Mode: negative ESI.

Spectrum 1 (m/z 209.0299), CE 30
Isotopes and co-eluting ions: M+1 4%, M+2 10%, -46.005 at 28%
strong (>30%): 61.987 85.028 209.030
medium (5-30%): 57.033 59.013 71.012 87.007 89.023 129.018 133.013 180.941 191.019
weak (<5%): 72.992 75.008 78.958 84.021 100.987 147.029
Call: C6H10O8, seen as [M-H]-. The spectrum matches Mucic acid, OC(C(O)C(=O)O)C(O)C(O)C(=O)O (MSI level 2). (Organic oxygen compounds > Organooxygen compounds). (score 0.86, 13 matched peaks). Retention time: 10.2 min.
Peak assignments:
- m/z 209.030 C6H9O8- (precursor)
- m/z 191.019 C6H7O7- (H2O lost)
- m/z 147.029 C5H7O5- (CH2O3 lost)
- m/z 133.013 C4H5O5- (piece *C(O)C(O)C(O)C(=O)O)
- m/z 129.018 C5H5O4- (CH4O4 lost)
- m/z 89.023 C3H5O3-
- m/z 87.007 C3H3O3-
- m/z 85.028 C4H5O2-
- m/z 75.008 C2H3O3-
- m/z 72.992 C2HO3-
- m/z 71.012 C3H3O2-
- m/z 59.013 C2H3O2- acetate or sugar cross-ring ion
- m/z 57.033 C3H5O-

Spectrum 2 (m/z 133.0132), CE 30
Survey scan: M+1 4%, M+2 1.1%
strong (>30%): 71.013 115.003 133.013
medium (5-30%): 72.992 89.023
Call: The ion is C4H5O5-. (p = 0.92). Retention time: 10.2 min.
Peak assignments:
- m/z 133.013 C4H5O5- (precursor)
- m/z 115.003 C4H3O4- (H2O lost)
- m/z 89.023 C3H5O3- (CO2 lost)
- m/z 72.992 C2HO3- (C2H4O2 lost)
- m/z 71.013 C3H3O2- (CH2O3 lost)

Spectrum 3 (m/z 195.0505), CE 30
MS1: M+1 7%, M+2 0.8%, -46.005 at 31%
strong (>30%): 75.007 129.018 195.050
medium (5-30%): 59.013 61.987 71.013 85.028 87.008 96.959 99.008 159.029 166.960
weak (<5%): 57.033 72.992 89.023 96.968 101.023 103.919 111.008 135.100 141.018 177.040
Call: Level 3: C6H12O7 | [M-H]- | Gluconic acid or isomer | O=C(O)C(O)C(O)C(O)C(O)CO. Compound class: Organooxygen compounds. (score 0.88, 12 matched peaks). Retention time: 10.2 min.
Peak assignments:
- m/z 195.050 C6H11O7- (precursor)
- m/z 159.029 C6H7O5- (2 H2O lost)
- m/z 129.018 C5H5O4- (CH6O3 lost)
- m/z 99.008 C4H3O3- (C2H8O4 lost)
- m/z 89.023 C3H5O3-
- m/z 87.008 C3H3O3-
- m/z 85.028 C4H5O2-
- m/z 75.007 C2H3O3-
- m/z 72.992 C2HO3-
- m/z 71.013 C3H3O2-
- m/z 59.013 C2H3O2-
- m/z 57.033 C3H5O-

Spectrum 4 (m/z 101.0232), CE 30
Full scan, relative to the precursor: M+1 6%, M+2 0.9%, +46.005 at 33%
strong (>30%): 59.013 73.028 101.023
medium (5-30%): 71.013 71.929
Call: The ion is C4H5O3-. (p = 0.91). Retention time: 10.2 min.
Peak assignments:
- m/z 101.023 C4H5O3- (precursor)
- m/z 73.028 C3H5O2- (CO lost)
- m/z 71.013 C3H3O2- (CH2O lost)
- m/z 59.013 C2H3O2- (C2H2O lost)

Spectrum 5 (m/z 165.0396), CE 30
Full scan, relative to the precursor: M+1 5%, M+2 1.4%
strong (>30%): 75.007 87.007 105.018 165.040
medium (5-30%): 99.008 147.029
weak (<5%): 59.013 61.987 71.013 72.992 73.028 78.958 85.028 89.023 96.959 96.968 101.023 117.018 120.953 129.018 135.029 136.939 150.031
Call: The ion is C5H9O6-. Class: Organooxygen compounds. (p = 1.00). Retention time: 10.2 min.
Peak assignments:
- m/z 165.040 C5H9O6- (precursor)
- m/z 147.029 C5H7O5- (H2O lost)
- m/z 129.018 C5H5O4- (2 H2O lost)
- m/z 117.018 C4H5O4- (CH4O2 lost)
- m/z 105.018 C3H5O4- (C2H4O2 lost)
- m/z 101.023 C4H5O3- (CH2O2 + H2O lost)
- m/z 99.008 C4H3O3- (CH6O3 lost)
- m/z 87.007 C3H3O3- (C2H6O3 lost)
- m/z 75.007 C2H3O3- (C3H6O3 lost)
- m/z 71.013 C3H3O2- (C2H6O4 lost)
- m/z 59.013 C2H3O2-

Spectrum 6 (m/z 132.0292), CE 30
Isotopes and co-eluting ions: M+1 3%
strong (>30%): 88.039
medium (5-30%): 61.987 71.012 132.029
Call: The ion is C4H6NO4-. (p = 0.92). Retention time: 10.2 min.
Peak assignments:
- m/z 132.029 C4H6NO4- (precursor)
- m/z 88.039 C3H6NO2- (CO2 lost)
- m/z 71.012 C3H3O2- (CH3NO2 lost)

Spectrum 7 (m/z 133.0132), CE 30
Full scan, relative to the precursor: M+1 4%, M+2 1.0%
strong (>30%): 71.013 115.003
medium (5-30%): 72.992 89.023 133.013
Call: The ion is C4H5O5-. (p = 0.92). Retention time: 10.3 min.
Peak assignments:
- m/z 133.013 C4H5O5- (precursor)
- m/z 115.003 C4H3O4- (H2O lost)
- m/z 89.023 C3H5O3- (CO2 lost)
- m/z 72.992 C2HO3- (C2H4O2 lost)
- m/z 71.013 C3H3O2- (CH2O3 lost)

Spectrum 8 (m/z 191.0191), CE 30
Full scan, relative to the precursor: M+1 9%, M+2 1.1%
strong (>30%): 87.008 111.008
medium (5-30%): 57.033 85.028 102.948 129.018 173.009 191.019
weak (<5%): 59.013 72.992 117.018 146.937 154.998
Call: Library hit: Citric acid; C6H8O7; [M-H]-; O=C(O)CC(O)(CC(=O)O)C(=O)O. Class: Organic acids and derivatives > Carboxylic acids and derivatives. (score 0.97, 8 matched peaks). Retention time: 10.2 min.
Peak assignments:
- m/z 191.019 C6H7O7- (precursor)
- m/z 173.009 C6H5O6- (H2O lost)
- m/z 129.018 C5H5O4- (CH2O3 lost)
- m/z 111.008 C5H3O3- (CH4O4 lost)
- m/z 87.008 C3H3O3-
- m/z 85.028 C4H5O2-
- m/z 57.033 C3H5O-

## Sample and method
Species: Arabidopsis thaliana
Mass spectrometer: Thermo Q Exactive HF hybrid Orbitrap
Sample: material: plant tissue; method: HILIC amide, negative mode
Dataset: Arabidopsis Nit1 knockout metabolomics
